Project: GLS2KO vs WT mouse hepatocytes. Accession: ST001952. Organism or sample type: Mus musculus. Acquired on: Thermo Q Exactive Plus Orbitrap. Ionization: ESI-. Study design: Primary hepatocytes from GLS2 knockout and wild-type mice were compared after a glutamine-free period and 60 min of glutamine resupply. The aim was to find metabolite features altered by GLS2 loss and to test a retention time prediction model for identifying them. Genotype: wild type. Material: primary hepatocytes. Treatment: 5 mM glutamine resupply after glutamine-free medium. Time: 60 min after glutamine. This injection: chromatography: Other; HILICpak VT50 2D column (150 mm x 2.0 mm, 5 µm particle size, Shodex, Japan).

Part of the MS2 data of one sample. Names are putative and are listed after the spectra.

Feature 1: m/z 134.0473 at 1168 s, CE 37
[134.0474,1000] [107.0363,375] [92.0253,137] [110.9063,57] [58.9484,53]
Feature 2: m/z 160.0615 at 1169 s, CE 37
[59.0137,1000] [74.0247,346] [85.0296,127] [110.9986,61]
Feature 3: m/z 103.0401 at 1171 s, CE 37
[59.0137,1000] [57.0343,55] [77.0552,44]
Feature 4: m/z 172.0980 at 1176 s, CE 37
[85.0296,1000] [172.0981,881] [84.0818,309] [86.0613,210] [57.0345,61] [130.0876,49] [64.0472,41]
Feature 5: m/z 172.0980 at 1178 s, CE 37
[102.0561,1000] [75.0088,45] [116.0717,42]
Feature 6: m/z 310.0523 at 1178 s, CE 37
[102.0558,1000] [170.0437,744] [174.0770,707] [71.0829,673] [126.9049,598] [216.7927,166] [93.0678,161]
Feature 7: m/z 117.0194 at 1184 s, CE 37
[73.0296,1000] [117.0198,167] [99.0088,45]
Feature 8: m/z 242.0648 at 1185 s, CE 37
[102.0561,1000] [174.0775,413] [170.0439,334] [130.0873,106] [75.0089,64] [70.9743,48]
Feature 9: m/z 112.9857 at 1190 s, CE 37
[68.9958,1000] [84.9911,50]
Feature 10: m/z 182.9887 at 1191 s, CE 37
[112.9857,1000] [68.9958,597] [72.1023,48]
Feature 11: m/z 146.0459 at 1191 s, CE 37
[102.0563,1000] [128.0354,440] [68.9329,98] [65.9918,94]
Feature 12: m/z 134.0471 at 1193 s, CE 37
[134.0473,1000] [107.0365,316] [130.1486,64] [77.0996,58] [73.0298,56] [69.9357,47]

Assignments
1 (134.0473): Composition C5H4N5-; not identified further.
Fragment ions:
- 134.0474 C5H4N5- precursor
- 107.0363 C4H3N4-
- 92.0253 C4H2N3-
2 (160.0615): Composition C6H10NO4-; not identified further.
Fragment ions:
- 85.0296 C4H5O2-
- 74.0247 C2H4NO2-
- 59.0137 C2H3O2-
3 (103.0401): Composition C4H7O3-; not identified further. Confidence 1.00.
Fragment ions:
- 59.0137 C2H3O2-
- 57.0343 C3H5O-
4 (172.0980): Composition C8H14NO3-; not identified further. Confidence 1.00.
Fragment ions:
- 172.0981 C8H14NO3- precursor
- 130.0876 C6H12NO2-
- 86.0613 C4H8NO-
- 85.0296 C4H5O2-
- 84.0818 C5H10N-
- 57.0345 C3H5O-
5 (172.0980): Likely formula C8H15NO3 ([M-H]-, ion C8H14NO3-). Confidence 0.98.
Fragment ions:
- 116.0717 C5H10NO2-
- 102.0561 C4H8NO2-
- 75.0088 C2H3O3-
6 (310.0523): Not annotated.
7 (117.0194): Likely formula C4H6O4 ([M-H]-, ion C4H5O4-).
Fragment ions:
- 117.0198 C4H5O4- precursor
- 99.0088 C4H3O3-
- 73.0296 C3H5O2-
Possible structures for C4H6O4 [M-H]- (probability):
- Succinic acid, O=C(O)CCC(=O)O, p=48%
- Methylmalonic acid, CC(C(=O)O)C(=O)O, p=6%
- CC(O)C(=O)C(=O)O, p=5%
- not listed, p=41%
8 (242.0648): Likely formula C7H13NO4 ([M-H+HCOONa]-, ion C8H13NNaO6-). This ion alone may not settle the call.
Fragment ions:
- 174.0775 C7H12NO4-
- 170.0439 C5H9NNaO4-
- 130.0873 C6H12NO2-
- 102.0561 C4H8NO2-
- 75.0089 C2H3O3-
- 70.9743 NaO3-
9 (112.9857): Composition C2F3O2-; not identified further. Class: Carboxylic acids and derivatives. May be an in-source fragment. Confidence 1.00.
Fragment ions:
- 84.9911 CF3O-
- 68.9958 CF3-
10 (182.9887): Composition C3HF6O2-; not identified further.
Fragment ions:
- 112.9857 C2F3O2-
- 68.9958 CF3-
11 (146.0459): Likely formula C5H9NO4 ([M-H]-, ion C5H8NO4-).
Fragment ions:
- 128.0354 C5H6NO3-
- 102.0563 C4H8NO2-
Possible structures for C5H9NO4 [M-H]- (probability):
- glutamic acid, NC(CCC(=O)O)C(=O)O, p=20%
- threo-beta-Methylaspartic acid, CC(C(=O)O)C(N)C(=O)O, p=3%
- 3-Aminopentanedioic acid, NC(CC(=O)O)CC(=O)O, p=3%
- not listed, p=74%
12 (134.0471): Composition C5H4N5-; not identified further.
Fragment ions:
- 134.0473 C5H4N5- precursor
- 107.0365 C4H3N4-
